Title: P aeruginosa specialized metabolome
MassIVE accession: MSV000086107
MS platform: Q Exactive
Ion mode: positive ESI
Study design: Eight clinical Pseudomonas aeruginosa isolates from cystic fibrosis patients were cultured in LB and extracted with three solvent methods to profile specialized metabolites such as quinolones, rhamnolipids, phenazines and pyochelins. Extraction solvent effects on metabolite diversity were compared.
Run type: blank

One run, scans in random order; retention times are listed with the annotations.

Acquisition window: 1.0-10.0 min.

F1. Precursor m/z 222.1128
[222.1124,10000] (C12H16NO3+ (precursor))
[58.0655,4741] (C3H8N+ loss of C9H8O3)
[119.0491,4546] (C8H7O+ loss of C4H9NO2)
[178.1227,3770] (C11H16NO+ loss of CO2)
[135.0442,3147] (C8H7O2+ loss of C4H9NO)
[91.0542,2842] (C7H7+ loss of C5H9NO3)
[163.0388,1841] (C9H7O3+ loss of C3H9N)
[118.0417,1617] (C8H6O+•)
[59.0733,835]
[51.9837,490]
What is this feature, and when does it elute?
Composition C12H16NO3+; not identified further. (p = 1.00). Eluted at 5.6 min.

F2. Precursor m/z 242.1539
[242.1537,10000] (C16H20NO+ (precursor))
[184.0758,1357] (C12H10NO+ loss of C4H10)
[185.0837,1137] (C12H11NO+•)
[159.0678,719] (C10H9NO+•)
[172.0753,320] (C11H10NO+ loss of C5H10)
[168.0818,166]
[186.0916,165] (C12H12NO+ loss of C4H8)
What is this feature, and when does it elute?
Formula only (level 4): ion C16H20NO+; adduct uncertain. Eluted at 5.9 min.

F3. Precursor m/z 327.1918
[116.0706,10000] (C5H10NO2+)
[70.0652,3442] (C4H8N+)
[86.0964,2362] (C5H12N+)
[184.1330,1207] (C10H18NO2+ loss of C6H9NO3)
[84.0807,837] (C5H10N+)
[69.0699,347]
[71.0493,347]
[190.0319,328]
[128.0530,284]
[172.0424,237]
[130.0491,216]
[174.0381,214]
[327.1911,209] (C16H27N2O5+ (precursor))
Which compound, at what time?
C16H27N2O5+; most likely C16H26N2O5 as [M+H]+. No structure assigned. Class: Carboxylic acids and derivatives. (p = 0.98). Eluted at 5.7 min.

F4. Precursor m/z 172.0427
[172.0426,10000] (C7H10NO2S+ (precursor))
[94.0651,4182] (C6H8N+ loss of CH2O2S)
[144.0478,1919] (C6H10NOS+ loss of CO)
[148.9770,1333]
[95.0729,1192]
[127.0451,898]
[100.0215,879] (C4H6NS+ loss of C3H4O2)
[98.0600,673] (C5H8NO+ loss of C2H2OS)
[126.0373,399] (C6H8NS+ loss of CH2O2)
[89.9399,364]
[125.9611,312]
[88.0216,296] (C3H6NS+ loss of C4H4O2)
[107.9503,265]
[130.9662,260]
[101.0054,252] (C4H5OS+ loss of C3H5NO)
[81.0573,232]
[85.0107,175] (C4H5S+ loss of C3H5NO2)
[71.9292,167]
Which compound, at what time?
Composition C7H10NO2S+; not identified further. (p = 0.97). Eluted at 5.8 min.

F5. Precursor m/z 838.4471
[821.4194,10000] (C41H57N8O10+ loss of NH3)
[70.0652,8652] (C4H8N+)
[155.0816,2441] (C7H11N2O2+)
[183.1494,1746] (C10H19N2O+)
[185.0919,1458] (C8H13N2O3+)
[172.1120,1146] (C12H14N+)
[213.0871,1035] (C9H13N2O4+)
[337.2235,983] (C17H29N4O3+)
[127.0866,972] (C6H11N2O+)
[429.2111,853] (C21H33O9+)
[195.0766,837] (C9H11N2O3+)
[167.0818,828] (C8H11N2O2+)
[86.0964,595] (C5H12N+)
[217.1334,579] (C13H17N2O+)
[252.1342,552] (C12H18N3O3+)
[838.4396,417] (C41H60N9O10+ (precursor))
[116.0705,394]
[115.0863,383]
What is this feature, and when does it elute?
C41H60N9O10+; most likely C41H56N8O10 as [M+NH4]+. No structure assigned. (p = 0.98). Eluted at 5.4 min.

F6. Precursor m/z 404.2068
[105.0698,10000] (C8H9+)
[121.0647,4402] (C8H9O+)
[387.1793,2937] (C22H27O6+ loss of NH3)
[119.0494,1866] (C8H7O+)
[93.0699,1758] (C7H9+)
[69.0333,1599] (C4H5O+)
[267.1218,1070] (C14H19O5+ loss of C8H11NO)
[155.0573,666]
[337.3820,651]
[71.9434,573]
[64.9472,511]
Annotation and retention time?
C22H30NO6+; most likely C22H26O6 as [M+NH4]+. No structure assigned. (p = 0.95). Eluted at 6.3 min.
Ranked candidates for C22H26O6 [M+NH4]+: Cc1ccc(C2OC3COC(c4ccc(C)cc4)OC3C(C(O)CO)O2)cc1 47%; Cc1cccc(C2OC3COC(c4cccc(C)c4)OC3C(C(O)CO)O2)c1 6%; Cc1ccccc1C1OC2COC(c3ccccc3C)OC2C(C(O)CO)O1 5%; Cc1ccc(C2OCC(C3OC(c4ccc(C)cc4)OC3C(O)CO)O2)cc1 4%; other 38%

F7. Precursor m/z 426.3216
[355.2627,10000] (C24H35O2+ loss of H9NO3)
[373.2733,8916] (C24H37O3+ loss of 2 H2O + NH3)
[426.3194,4429] (C24H44NO5+ (precursor))
[213.1645,1377] (C16H21+)
[199.1479,1149] (C15H19+)
[145.1015,1147] (C11H13+)
[119.0854,962] (C9H11+)
[391.2844,949]
[105.0698,898] (C8H9+)
[107.0856,889] (C8H11+)
[101.0597,881] (C5H9O2+ from *C(C)CCC(=O)O)
[159.1171,846] (C12H15+)
[157.1013,778] (C12H13+)
[81.0699,739] (C6H9+)
[147.1162,739] (C11H15+)
[95.0854,731] (C7H11+)
[133.1015,709] (C10H13+)
[93.0701,695] (C7H9+)
Which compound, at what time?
Level 2: cholic acid | C24H40O5 | [M+NH4]+ | CC(CCC(=O)O)C1CCC2C3C(O)CC4CC(O)CCC4(C)C3CC(O)C12C. (Steroids and steroid derivatives). Eluted at 6.2 min.

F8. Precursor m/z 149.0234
[149.0233,10000] (C8H5O3+ (precursor))
[121.0284,3191] (C7H5O2+ loss of CO)
[65.0387,1426] (C5H5+ loss of C3O3)
[121.0395,762]
[108.0443,742]
[103.0542,666]
[93.0698,587]
[93.0336,551] (C6H5O+ loss of C2O2)
[107.0856,507]
[121.0841,414]
[79.0542,405]
[121.0656,381]
[105.0343,331] (C7H5O+ loss of CO2)
[125.9609,308]
[126.0545,291]
[96.9876,273]
[105.0699,267]
[94.8821,264]
Annotation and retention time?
Composition C8H5O3+; not identified further. May be an in-source fragment. (p = 1.00). Eluted at 6.3 min.

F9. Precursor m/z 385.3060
[115.0866,10000] (C5H11N2O+)
[70.0652,7812] (C4H8N+)
[385.3060,5737] (C21H41N2O4+ (precursor))
[367.2949,3440] (C21H39N2O3+ loss of H2O)
[116.0706,1844] (C5H10NO2+)
[81.0699,527] (C6H9+)
[141.0658,492]
[97.0758,476] (C5H9N2+)
[67.0544,428] (C5H7+)
[75.9394,334]
[152.0313,315]
[349.2851,313] (C21H37N2O2+ loss of 2 H2O)
[95.0858,294] (C7H11+)
[290.3567,294]
[69.0699,277] (C5H9+)
[176.1547,276]
[102.0919,252]
Which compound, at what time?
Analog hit: FA 16:1 amide of ornithine | [M+H]+ | delta +15.9949 | +O. Formula C21H40N2O4, [M+H]+. Likely change: an extra oxygen (hydroxylated or oxidized form). The scaffold is a hypothesis. Eluted at 6.3 min.

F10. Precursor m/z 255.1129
[130.0652,10000] (C9H8N+ loss of C6H7NO2)
[227.1177,5972] (C14H15N2O+ loss of CO)
[70.0652,5786] (C4H8N+ loss of C11H7NO2)
[255.1127,2172] (C15H15N2O2+ (precursor))
[158.0601,620] (C10H8NO+ loss of C5H7NO)
[196.1162,285]
Identity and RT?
Composition C15H15N2O2+; not identified further. Class: Carboxylic acids and derivatives. (p = 1.00). Eluted at 5.4 min.

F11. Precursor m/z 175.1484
[175.1482,10000] (C13H19+ (precursor))
[133.1012,3306] (C10H13+ loss of C3H6)
[119.0855,3093] (C9H11+ loss of C4H8)
[91.0543,2441] (C7H7+ loss of C6H12)
[81.0699,2123] (C6H9+ loss of C7H10)
[105.0701,1971] (C8H9+ loss of C5H10)
[93.0698,1895] (C7H9+ loss of C6H10)
[147.1167,1594] (C11H15+ loss of C2H4)
[95.0854,1484] (C7H11+ loss of C6H8)
[151.9409,1180]
[157.0430,1150]
[79.0543,1038] (C6H7+ loss of C7H12)
[67.0544,780] (C5H7+ loss of C8H12)
[107.0854,778] (C8H11+ loss of C5H8)
[92.9037,467]
[133.9301,462]
[69.0699,439] (C5H9+ loss of C8H10)
[173.1320,360]
What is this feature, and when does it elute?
Composition C13H19+; not identified further. May be an in-source fragment. (p = 1.00). Eluted at 5.9 min.

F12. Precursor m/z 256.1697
[256.1693,10000] (C17H22NO+ (precursor))
[184.0756,1283] (C12H10NO+ loss of C5H12)
[185.0834,1028] (C12H11NO+•)
[159.0674,736] (C10H9NO+•)
[172.0754,400] (C11H10NO+ loss of C6H12)
[186.0910,341] (C12H12NO+ loss of C5H10)
[168.0798,160]
[173.8772,105]
[87.0362,101]
Identity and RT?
Formula only (level 4): ion C17H22NO+; adduct uncertain. Eluted at 6.2 min.

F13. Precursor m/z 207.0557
[179.0605,10000] (C12H7N2+ loss of CO)
[207.0555,3113] (C13H7N2O+ (precursor))
[197.0712,1425]
[171.0554,309]
What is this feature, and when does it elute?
Composition C13H7N2O+; not identified further. (p = 0.99). Eluted at 5.5 min.

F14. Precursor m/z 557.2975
[70.0652,10000] (C4H8N+)
[360.1913,2771] (C19H26N3O4+ loss of C10H15NO3)
[557.2964,2194] (C29H41N4O7+ (precursor))
[295.1651,1273] (C15H23N2O4+)
[263.1396,1199] (C14H19N2O3+)
[126.0551,407] (C6H8NO2+)
[170.1176,297]
[72.0811,207]
What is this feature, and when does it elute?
C29H41N4O7+; most likely C29H40N4O7 as [M+H]+. No structure assigned. Class: Polypeptides. (p = 0.98). Eluted at 6.0 min.

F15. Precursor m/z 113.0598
[113.0597,10000] (C6H9O2+ (precursor))
[69.0336,9307] (C4H5O+ loss of C2H4O)
[99.0059,2064]
[90.0007,1238]
[96.0807,850]
[68.0496,656]
[70.0287,510]
[70.0652,398]
[53.0024,371]
[98.0075,263]
[108.0117,246]
[55.0182,235]
[96.0080,208]
[58.0651,191]
[85.0759,190]
Annotation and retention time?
Composition C6H9O2+; not identified further. (p = 0.99). Eluted at 6.2 min.
Ranked candidates for C6H10O3 [M+H-H2O]+: (Hydroxyethyl)methacrylate, C=C(C)C(=O)OCCO 49%; other 51%

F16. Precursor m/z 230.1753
[86.0963,10000] (C5H12N+ loss of C7H12O3)
[132.1019,5820] (C6H14NO2+ loss of C6H10O)
[71.0856,2053] (C5H11+ loss of C7H13NO3)
[99.0805,1370] (C6H11O+ loss of C6H13NO2)
[70.0651,1256] (C4H8N+ loss of C8H16O3)
What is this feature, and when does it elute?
C12H24NO3+; most likely C12H23NO3 as [M+H]+. No structure assigned. Class: Carboxylic acids and derivatives. (p = 0.98). Eluted at 5.8 min.

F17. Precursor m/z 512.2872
[70.0652,10000] (C4H8N+)
[109.0760,5864] (C6H9N2+)
[229.1543,5845] (C11H21N2O3+)
[512.2875,3269] (C27H38N5O5+ (precursor))
[132.0806,2673] (C9H10N+)
[485.2753,1724] (C26H37N4O5+ loss of HCN)
[201.1388,1483] (C13H17N2+)
[381.1896,586]
[257.1287,449] (C15H17N2O2+)
[82.0651,439] (C5H8N+)
[241.1552,348]
[229.1338,343]
[320.3909,271]
[183.1484,264]
[324.1611,249]
[162.9102,234]
[249.0468,232]
What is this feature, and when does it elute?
C27H38N5O5+; most likely C27H37N5O5 as [M+H]+. No structure assigned. (p = 0.94). Eluted at 5.8 min.

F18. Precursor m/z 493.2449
[255.1127,10000] (C15H15N2O2+)
[227.1176,7627] (C14H15N2O+)
[380.1593,7129] (C21H22N3O4+ loss of C6H11NO)
[283.1073,3962] (C16H15N2O3+)
[70.0652,3291] (C4H8N+)
[130.0649,2632] (C9H8N+)
[493.2444,2510] (C27H33N4O5+ (precursor))
[465.2497,1704] (C26H33N4O4+ loss of CO)
[182.2340,279]
[100.9691,261]
[110.1019,234]
Annotation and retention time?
Composition C27H33N4O5+; not identified further. This ion alone may not settle the call. (p = 0.93). Eluted at 5.4 min.

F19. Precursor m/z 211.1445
[211.1441,10000] (C11H19N2O2+ (precursor))
[86.0964,6485] (C5H12N+ loss of C6H7NO2)
[70.0652,5183] (C4H8N+ loss of C7H11NO2)
[95.0855,4037] (C7H11+ loss of C4H8N2O2)
[98.0600,2906] (C5H8NO+ loss of C6H11NO)
[175.1477,2675]
[81.0700,2665] (C6H9+ loss of C5H10N2O2)
[183.0919,2616]
[67.0543,2232] (C5H7+ loss of C6H12N2O2)
[55.0545,2160] (C4H7+ loss of C7H12N2O2)
[109.1012,2156] (C8H13+ loss of C3H6N2O2)
[69.0700,1906] (C5H9+ loss of C6H10N2O2)
[83.0855,1902] (C6H11+ loss of C5H8N2O2)
[196.0633,1747]
[183.1496,1386] (C10H19N2O+ loss of CO)
[133.1010,1314] (C10H13+ loss of CH6N2O2)
[97.1012,1235] (C7H13+ loss of C4H6N2O2)
[93.0698,1143] (C7H9+ loss of C4H10N2O2)
Identity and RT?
Composition C11H19N2O2+; not identified further. (p = 1.00). Eluted at 6.0 min.

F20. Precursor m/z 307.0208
[307.0203,10000] (C13H11N2O3S2+ (precursor))
[219.9886,4519] (C10H6NOS2+ loss of C3H5NO2)
[261.0146,3188] (C12H9N2OS2+ loss of CH2O2)
[203.0274,2974] (C10H7N2OS+ loss of C3H4O2S)
[58.9952,2046] (C2H3S+)
[86.9899,1307] (C3H3OS+)
[141.9780,1185] (C5H4NS2+ loss of C8H7NO3)
[105.0005,490] (C3H5O2S+)
[175.0330,484] (C9H7N2S+ loss of C4H4O3S)
[148.0751,394]
[283.8802,385]
[301.6873,297]
[255.8795,295]
[72.9776,280]
[52.0680,229]
Which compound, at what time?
Composition C13H11N2O3S2+; not identified further. Class: Carboxylic acids and derivatives. (p = 1.00). Eluted at 5.8 min.

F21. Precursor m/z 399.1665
[266.1285,10000] (C16H16N3O+ loss of C4H7NO4)
[185.0710,6001] (C11H9N2O+)
[294.1236,4412] (C17H16N3O2+ loss of C3H7NO3)
[399.1649,2871] (C20H23N4O5+ (precursor))
[213.0661,2737] (C12H9N2O2+ loss of C8H14N2O3)
[248.1185,1710] (C16H14N3+ loss of C4H9NO5)
[167.0603,673] (C11H7N2+)
[393.0728,424]
[65.9122,345]
[111.0295,345]
[111.9101,309]
[98.8907,292]
[50.9409,289]
Which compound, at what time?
C20H23N4O5+; most likely C20H22N4O5 as [M+H]+. No structure assigned. (p = 0.99). Eluted at 5.8 min.
Ranked candidates for C20H22N4O5 [M+H]+: CC(C)C(NC(=O)c1cc2c(cn1)[nH]c1ccccc12)C(=O)NC(CO)C(=O)O (in silico) 21%; other 79%

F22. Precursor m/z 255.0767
[227.0814,10000] (C13H11N2O2+ loss of CO)
[255.0762,9287] (C14H11N2O3+ (precursor))
[181.0760,3401] (C12H9N2+ loss of C2H2O3)
[209.0711,744] (C13H9N2O+ loss of CH2O2)
[154.0645,415] (C11H8N+ loss of C3H3NO3)
[182.0602,255]
Which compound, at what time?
C14H11N2O3+; most likely C14H10N2O3 as [M+H]+. No structure assigned. (p = 0.98). Eluted at 5.5 min.
Ranked candidates for C14H10N2O3 [M+H]+: 9H-Pyrido(3,4-b)indole-3-carboxylic acid, 1-acetyl-, CC(=O)c1nc(C(=O)O)cc2c1[nH]c1ccccc12 15%; O=C(O)c1cc2c([nH]c3ccccc32)c(C=CO)n1 (in silico) 10%; other 75%

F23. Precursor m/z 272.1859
[195.1379,10000] (C12H19O2+ loss of C2H7NO2)
[255.1587,8042] (C14H23O4+ loss of NH3)
[254.2116,4988]
[109.1014,2286] (C8H13+ loss of C6H13NO4)
[57.0701,1726] (C4H9+)
[95.0856,1257] (C7H11+ loss of C7H15NO4)
[149.1328,1035] (C11H17+ loss of C3H9NO4)
[139.0748,931] (C8H11O2+ loss of C6H15NO2)
[83.0854,902] (C6H11+ loss of C8H15NO4)
[69.0700,900] (C5H9+)
[151.1491,860] (C11H19+ loss of C3H7NO4)
[107.0854,698] (C8H11+ loss of C6H15NO4)
[67.0545,684] (C5H7+)
[93.0695,558] (C7H9+ loss of C7H17NO4)
[208.2053,552]
[81.0699,515] (C6H9+ loss of C8H17NO4)
[167.1430,515] (C11H19O+ loss of C3H7NO3)
[125.0960,501] (C8H13O+ loss of C6H13NO3)
Identity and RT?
C14H26NO4+; most likely C14H22O4 as [M+NH4]+. No structure assigned. (p = 0.95). Eluted at 6.1 min.

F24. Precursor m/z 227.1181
[130.0652,10000] (C9H8N+ loss of C5H7NO)
[70.0652,8438] (C4H8N+ loss of C10H7NO)
[227.1177,4902] (C14H15N2O+ (precursor))
[162.9673,1383]
[100.9671,293]
[133.9641,286]
[144.9558,261]
[118.9771,258]
[86.0965,248]
[100.1120,248]
[115.9542,244]
[179.0359,222]
[117.9692,220]
[209.0468,218]
[158.0587,216]
[83.0491,204]
What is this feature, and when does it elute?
Composition C14H15N2O+; not identified further. This ion alone may not settle the call. (p = 0.95). Eluted at 5.4 min.

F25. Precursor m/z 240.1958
[95.0855,10000] (C7H11+ loss of C7H15NO2)
[81.0699,5571] (C6H9+ loss of C8H17NO2)
[67.0544,3804] (C5H7+ loss of C9H19NO2)
[223.1692,2654] (C14H23O2+ loss of NH3)
[109.1007,2477] (C8H13+ loss of C6H13NO2)
[93.0700,2196] (C7H9+ loss of C7H17NO2)
[121.1014,2183] (C9H13+ loss of C5H13NO2)
[240.1952,1978] (C14H26NO2+ (precursor))
[107.0852,1957] (C8H11+ loss of C6H15NO2)
[55.0545,1860] (C4H7+ loss of C10H19NO2)
[187.1482,1589] (C14H19+ loss of 2 H2O + NH3)
[69.0699,1504] (C5H9+ loss of C9H17NO2)
[79.0543,1444] (C6H7+ loss of C8H19NO2)
[83.0856,1178] (C6H11+ loss of C8H15NO2)
[57.0338,1078] (C3H5O+ loss of C11H21NO)
[91.0543,887] (C7H7+ loss of C7H19NO2)
[135.1171,865] (C10H15+ loss of C4H11NO2)
[177.1642,845] (C13H21+ loss of CH5NO2)
Identity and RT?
Composition C14H26NO2+; not identified further. (p = 0.99). Eluted at 6.0 min.
